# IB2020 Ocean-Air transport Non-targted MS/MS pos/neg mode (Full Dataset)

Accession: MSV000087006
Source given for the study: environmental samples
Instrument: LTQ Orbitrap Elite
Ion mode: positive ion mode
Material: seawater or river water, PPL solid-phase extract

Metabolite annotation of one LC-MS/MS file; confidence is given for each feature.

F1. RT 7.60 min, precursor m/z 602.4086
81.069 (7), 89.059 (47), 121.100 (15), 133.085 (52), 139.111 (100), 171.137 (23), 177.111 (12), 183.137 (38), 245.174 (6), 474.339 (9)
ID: Likely formula C28H56O12 ([M+NH4]+, ion C28H60NO12+).
Annotated peaks: 474.339 = C25H48NO7+ | 183.137 = C11H19O2+ | 177.111 = C8H17O4+ | 171.137 = C10H19O2+ | 139.111 = C9H15O+ | 133.085 = C6H13O3+ | 121.100 = C9H13+ | 89.059 = C4H9O2+ | 81.069 = C6H9+

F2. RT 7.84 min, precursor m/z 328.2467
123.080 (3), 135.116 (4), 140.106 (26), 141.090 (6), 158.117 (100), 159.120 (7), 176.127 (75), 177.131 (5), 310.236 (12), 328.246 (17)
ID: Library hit: CC(C)CC1NC(=O)CCCCCCCC(C)OC(=O)CC1O; C18H33NO4; [M+H]+.
Annotated peaks: 328.246 = precursor | 310.236 = C18H32NO3+ loss of H2O | 176.127 = C8H18NO3+ | 158.117 = C8H16NO2+ | 140.106 = C8H14NO+ | 135.116 = C10H15+ | 123.080 = C8H11O+

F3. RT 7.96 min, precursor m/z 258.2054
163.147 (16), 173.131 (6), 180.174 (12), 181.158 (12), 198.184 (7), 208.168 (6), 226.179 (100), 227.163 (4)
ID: Likely formula C14H27NO3 ([M+H]+, ion C14H28NO3+).
Ranked candidates for C14H27NO3 [M+H]+: COC(=O)CCCCCCCCCCCC(N)=O (in silico) 0.09 | 14-amino-14-oxotetradecanoic acid, NC(=O)CCCCCCCCCCCCC(=O)O (in silico) 0.03 | none of these 0.88
Annotated peaks: 226.179 = C13H24NO2+ loss of CH4O | 208.168 = C13H22NO+ loss of CH6O2 | 198.184 = C12H24NO+ loss of C2H4O2 | 181.158 = C12H21O+ loss of C2H7NO2 | 180.174 = C12H22N+ loss of C2H6O3 | 173.131 = C13H17+ loss of CH11NO3 | 163.147 = C12H19+ loss of C2H9NO3

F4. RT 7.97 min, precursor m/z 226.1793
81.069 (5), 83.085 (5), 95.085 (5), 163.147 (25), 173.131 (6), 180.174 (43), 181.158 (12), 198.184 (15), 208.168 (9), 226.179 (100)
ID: Ion formula C13H24NO2+; adduct and structure open.
Annotated peaks: 226.179 = precursor | 208.168 = C13H22NO+ loss of H2O | 198.184 = C12H24NO+ loss of CO | 181.158 = C12H21O+ loss of CH3NO | 180.174 = C12H22N+ loss of CH2O2 | 173.131 = C13H17+ loss of 2 H2O + NH3 | 163.147 = C12H19+ loss of CH5NO2 | 95.085 = C7H11+ | 83.085 = C6H11+ | 81.069 = C6H9+

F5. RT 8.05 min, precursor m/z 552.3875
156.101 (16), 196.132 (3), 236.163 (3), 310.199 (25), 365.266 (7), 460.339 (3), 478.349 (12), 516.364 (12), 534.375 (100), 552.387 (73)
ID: Best ion formula, uncertain: C31H54NO7+.
Annotated peaks: 552.387 = precursor | 534.375 = C31H52NO6+ loss of H2O | 516.364 = C31H50NO5+ loss of 2 H2O | 478.349 = C28H48NO5+ loss of C3H6O2 | 365.266 = C22H37O4+ | 310.199 = C17H28NO4+ | 156.101 = C8H14NO2+

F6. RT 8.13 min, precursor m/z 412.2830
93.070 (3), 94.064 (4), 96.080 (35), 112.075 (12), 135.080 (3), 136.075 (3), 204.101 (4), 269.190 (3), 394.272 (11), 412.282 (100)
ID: Ion formula C26H38NO3+; adduct and structure open.
Annotated peaks: 412.282 = precursor | 394.272 = C26H36NO2+ loss of H2O | 204.101 = C12H14NO2+ | 136.075 = C8H10NO+ | 135.080 = C9H11O+ | 112.075 = C6H10NO+ | 96.080 = C6H10N+ | 94.064 = C6H8N+ | 93.070 = C7H9+

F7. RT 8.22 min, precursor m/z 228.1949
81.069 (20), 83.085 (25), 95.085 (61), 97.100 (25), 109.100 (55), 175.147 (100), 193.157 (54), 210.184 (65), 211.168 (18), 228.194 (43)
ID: Ion formula C13H26NO2+; adduct and structure open.
Annotated peaks: 228.194 = precursor | 211.168 = C13H23O2+ loss of NH3 | 210.184 = C13H24NO+ loss of H2O | 193.157 = C13H21O+ loss of H2O + NH3 | 175.147 = C13H19+ loss of 2 H2O + NH3 | 109.100 = C8H13+ | 97.100 = C7H13+ | 95.085 = C7H11+ | 83.085 = C6H11+ | 81.069 = C6H9+

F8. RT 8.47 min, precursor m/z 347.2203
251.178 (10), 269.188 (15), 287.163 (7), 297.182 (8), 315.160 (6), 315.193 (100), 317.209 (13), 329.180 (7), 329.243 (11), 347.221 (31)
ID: Likely formula C21H30O4 ([M+H]+, ion C21H31O4+).
Annotated peaks: 347.221 = precursor | 317.209 = C20H29O3+ loss of CH2O | 315.193 = C20H27O3+ loss of CH4O | 297.182 = C20H25O2+ loss of CH6O2 | 287.163 = C18H23O3+ loss of C3H8O | 269.188 = C19H25O+ loss of C2H6O3 | 251.178 = C19H23+ loss of C2H8O4

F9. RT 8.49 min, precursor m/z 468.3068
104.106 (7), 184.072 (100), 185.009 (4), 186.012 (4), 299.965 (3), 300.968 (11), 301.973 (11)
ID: [M+H]+ of LPC 14:0, C22H46NO7P (rule-based lipid annotation).
Annotated peaks: 184.072 = C5H15NO4P+ | 104.106 = C5H14NO+

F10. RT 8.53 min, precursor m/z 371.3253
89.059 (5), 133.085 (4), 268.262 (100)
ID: Ion formula C21H43N2O3+; adduct and structure open.
Annotated peaks: 268.262 = C17H34NO+

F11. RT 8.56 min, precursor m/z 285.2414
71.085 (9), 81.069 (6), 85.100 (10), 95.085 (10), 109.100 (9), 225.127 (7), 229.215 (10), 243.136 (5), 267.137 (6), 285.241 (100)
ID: Ion formula C17H33O3+; adduct and structure open.
Annotated peaks: 285.241 = precursor | 229.215 = C14H29O2+ loss of C3H4O | 109.100 = C8H13+ | 95.085 = C7H11+ | 85.100 = C6H13+ | 81.069 = C6H9+ | 71.085 = C5H11+

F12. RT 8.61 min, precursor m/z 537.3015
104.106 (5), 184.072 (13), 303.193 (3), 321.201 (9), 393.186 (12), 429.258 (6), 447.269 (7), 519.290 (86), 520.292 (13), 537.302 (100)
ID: Likely formula C27H46O9 ([M+Na]+, ion C27H46NaO9+).
Annotated peaks: 537.302 = precursor | 519.290 = C27H44NaO8+ loss of H2O | 447.269 = C24H40NaO6+ loss of C3H6O3 | 429.258 = C24H38NaO5+ | 393.186 = C19H30NaO7+ | 321.201 = C17H30NaO4+ | 184.072 = C9H12O4+•

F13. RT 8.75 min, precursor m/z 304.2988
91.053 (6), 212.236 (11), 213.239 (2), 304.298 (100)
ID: Benzododecinium, CCCCCCCCCCCC[N+](C)(C)Cc1ccccc1 or a close isomer (C21H38N, [M]+). Class: Benzene and substituted derivatives.
Ranked candidates for C21H38N [M]+: Benzododecinium, CCCCCCCCCCCC[N+](C)(C)Cc1ccccc1 0.96 | none of these 0.04
Annotated peaks: 304.298 = precursor | 212.236 = C14H30N+ loss of C7H8 | 91.053 = C7H7+

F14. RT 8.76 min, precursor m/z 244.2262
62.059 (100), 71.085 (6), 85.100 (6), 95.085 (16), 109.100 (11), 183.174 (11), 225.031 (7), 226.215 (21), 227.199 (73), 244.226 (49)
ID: [M+H]+, C14H29NO2, CCCCCCCCCCCC(=O)NCCO, N-lauroylethanolamine [level 2] Lipid shorthand: NAE 12:0. Branching and double-bond position are not determined by this spectrum.
Annotated peaks: 244.226 = precursor | 227.199 = C14H27O2+ loss of NH3 | 226.215 = C14H28NO+ loss of H2O | 109.100 = C8H13+ | 95.085 = C7H11+ | 62.059 = C2H8NO+

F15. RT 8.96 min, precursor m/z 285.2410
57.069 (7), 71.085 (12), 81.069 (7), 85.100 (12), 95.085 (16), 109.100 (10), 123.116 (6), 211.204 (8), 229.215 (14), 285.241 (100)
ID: Ion formula C17H33O3+; adduct and structure open.
Annotated peaks: 285.241 = precursor | 229.215 = C14H29O2+ loss of C3H4O | 211.204 = C14H27O+ loss of C3H6O2 | 123.116 = C9H15+ | 109.100 = C8H13+ | 95.085 = C7H11+ | 85.100 = C6H13+ | 81.069 = C6H9+ | 71.085 = C5H11+ | 57.069 = C4H9+

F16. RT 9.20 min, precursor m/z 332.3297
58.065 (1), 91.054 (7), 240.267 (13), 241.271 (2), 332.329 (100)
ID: Benzyl-dimethyl-tetradecylammonium, CCCCCCCCCCCCCC[N+](C)(C)Cc1ccccc1 or a close isomer (C23H42N, [M]+).
Ranked candidates for C23H42N [M]+: Benzyl-dimethyl-tetradecylammonium, CCCCCCCCCCCCCC[N+](C)(C)Cc1ccccc1 0.95 | none of these 0.05
Annotated peaks: 332.329 = precursor | 240.267 = C16H34N+ loss of C7H8 | 91.054 = C7H7+ | 58.065 = C3H8N+

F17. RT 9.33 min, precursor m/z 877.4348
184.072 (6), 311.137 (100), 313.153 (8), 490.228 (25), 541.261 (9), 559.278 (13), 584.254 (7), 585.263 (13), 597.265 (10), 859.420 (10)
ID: No confident match or formula.

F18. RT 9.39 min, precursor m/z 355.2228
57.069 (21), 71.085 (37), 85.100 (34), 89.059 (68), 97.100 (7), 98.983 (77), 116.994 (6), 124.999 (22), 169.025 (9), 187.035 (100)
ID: Likely formula C16H35O6P ([M+H]+, ion C16H36O6P+). Class: Organic phosphoric acids and derivatives.
Ranked candidates for C16H35O6P [M+H]+: 2-(2-dodecoxyethoxy)ethyl dihydrogen phosphate, CCCCCCCCCCCCOCCOCCOP(=O)(O)O 0.46 | none of these 0.54
Annotated peaks: 187.035 = C4H12O6P+ | 169.025 = C4H10O5P+ | 124.999 = C2H6O4P+ | 98.983 = H4O4P+ | 97.100 = C7H13+ | 89.059 = C4H9O2+ | 85.100 = C6H13+ | 71.085 = C5H11+ | 57.069 = C4H9+

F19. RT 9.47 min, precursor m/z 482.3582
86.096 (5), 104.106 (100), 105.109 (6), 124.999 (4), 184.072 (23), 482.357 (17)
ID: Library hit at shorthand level: LPC O-16:0 | C24H52NO6P | [M+H]+.
Annotated peaks: 482.357 = precursor | 184.072 = C5H15NO4P+ | 124.999 = C2H6O4P+ | 104.106 = C5H14NO+ | 86.096 = C5H12N+

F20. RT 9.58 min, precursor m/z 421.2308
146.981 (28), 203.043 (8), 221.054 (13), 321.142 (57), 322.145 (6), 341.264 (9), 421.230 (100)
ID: Likely formula C18H39O7P ([M+Na]+, ion C18H39NaO7P+). Class: Organic phosphoric acids and derivatives.
Ranked candidates for C18H39O7P [M+Na]+: Tri(butoxyethyl)phosphate, CCCCOCCOP(=O)(OCCOCCCC)OCCOCCCC 0.17 | none of these 0.83
Annotated peaks: 421.230 = precursor | 341.264 = C18H38NaO4+ loss of HPO3 | 321.142 = C12H27NaO6P+ | 221.054 = C6H15NaO5P+ | 203.043 = C6H13NaO4P+ | 146.981 = C2H5NaO4P+

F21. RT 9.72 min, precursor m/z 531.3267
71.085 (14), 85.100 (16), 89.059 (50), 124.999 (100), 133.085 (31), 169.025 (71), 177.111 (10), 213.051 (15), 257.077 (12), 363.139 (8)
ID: Likely formula C24H51O10P ([M+H]+, ion C24H52O10P+).
Ranked candidates for C24H51O10P [M+H]+: CCCCCCCCCCCCOCCOCCOCCOCCOCCOCCOP(=O)(O)O (in silico) 0.21 | none of these 0.79
Annotated peaks: 363.139 = C12H28O10P+ | 257.077 = C8H18O7P+ | 213.051 = C6H14O6P+ | 177.111 = C8H17O4+ | 169.025 = C4H10O5P+ | 133.085 = C6H13O3+ | 124.999 = C2H6O4P+ | 89.059 = C4H9O2+ | 85.100 = C6H13+ | 71.085 = C5H11+

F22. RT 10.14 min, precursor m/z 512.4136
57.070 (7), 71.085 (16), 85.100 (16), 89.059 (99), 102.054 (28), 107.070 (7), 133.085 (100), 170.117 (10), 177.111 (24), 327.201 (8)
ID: Ion formula C26H58NO8+; adduct and structure open. Class: Organooxygen compounds.
Annotated peaks: 177.111 = C8H17O4+ | 170.117 = C9H16NO2+ | 133.085 = C6H13O3+ | 107.070 = C4H11O3+ | 89.059 = C4H9O2+ | 85.100 = C6H13+ | 71.085 = C5H11+ | 57.070 = C4H9+

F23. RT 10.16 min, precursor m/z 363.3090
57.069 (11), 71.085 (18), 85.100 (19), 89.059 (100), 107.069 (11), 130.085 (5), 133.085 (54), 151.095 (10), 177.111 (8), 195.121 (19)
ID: C20H42O5, [M+H]+: 3,6,9,12-Tetraoxatetracosan-1-ol or an isomer (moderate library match). CCCCCCCCCCCCOCCOCCOCCOCCO Chain, branch and double-bond positions are not determined.
Annotated peaks: 195.121 = C8H19O5+ | 151.095 = C6H15O4+ | 107.069 = C4H11O3+ | 85.100 = C6H13+ | 71.085 = C5H11+ | 57.069 = C4H9+

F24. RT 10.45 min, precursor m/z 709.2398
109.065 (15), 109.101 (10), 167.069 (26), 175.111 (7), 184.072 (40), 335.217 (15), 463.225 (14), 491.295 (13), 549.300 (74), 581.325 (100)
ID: No annotation.

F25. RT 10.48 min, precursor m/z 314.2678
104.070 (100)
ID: Ion formula C18H36NO3+; adduct and structure open.
Annotated peaks: 104.070 = C4H10NO2+

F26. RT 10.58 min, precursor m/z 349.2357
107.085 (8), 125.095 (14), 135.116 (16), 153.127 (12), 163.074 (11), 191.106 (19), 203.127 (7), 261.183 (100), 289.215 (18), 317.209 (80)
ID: Likely formula C21H32O4 ([M+H]+, ion C21H33O4+).
Annotated peaks: 317.209 = C20H29O3+ loss of CH4O | 289.215 = C19H29O2+ loss of C2H4O2 | 261.183 = C17H25O2+ loss of C4H8O2 | 203.127 = C10H19O4+ | 191.106 = C12H15O2+ | 163.074 = C10H11O2+ | 153.127 = C10H17O+ | 135.116 = C10H15+ | 125.095 = C8H13O+ | 107.085 = C8H11+

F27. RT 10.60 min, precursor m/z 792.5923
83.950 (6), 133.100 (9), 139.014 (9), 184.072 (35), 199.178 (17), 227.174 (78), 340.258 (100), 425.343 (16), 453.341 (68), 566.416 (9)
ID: Unknown.

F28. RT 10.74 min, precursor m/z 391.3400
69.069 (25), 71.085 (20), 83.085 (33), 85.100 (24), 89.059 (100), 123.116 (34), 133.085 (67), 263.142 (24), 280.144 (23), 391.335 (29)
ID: Likely formula C22H46O5 ([M+H]+, ion C22H47O5+).
Ranked candidates for C22H46O5 [M+H]+: 2-[2-[2-(2-tetradecoxyethoxy)ethoxy]ethoxy]ethanol, CCCCCCCCCCCCCCOCCOCCOCCOCCO 0.35 | none of these 0.65
Annotated peaks: 391.335 = precursor | 123.116 = C9H15+ | 85.100 = C6H13+ | 83.085 = C6H11+ | 71.085 = C5H11+ | 69.069 = C5H9+

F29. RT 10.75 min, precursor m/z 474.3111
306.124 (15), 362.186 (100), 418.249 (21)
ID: No confident match or formula.

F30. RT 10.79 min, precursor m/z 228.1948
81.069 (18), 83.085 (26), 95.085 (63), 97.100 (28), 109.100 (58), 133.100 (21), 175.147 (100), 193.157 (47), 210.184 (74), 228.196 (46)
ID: Ion formula C13H26NO2+; adduct and structure open.
Annotated peaks: 228.196 = precursor | 210.184 = C13H24NO+ loss of H2O | 193.157 = C13H21O+ loss of H2O + NH3 | 175.147 = C13H19+ loss of 2 H2O + NH3 | 133.100 = C10H13+ loss of C3H13NO2 | 109.100 = C8H13+ | 97.100 = C7H13+ | 95.085 = C7H11+ | 83.085 = C6H11+ | 81.069 = C6H9+
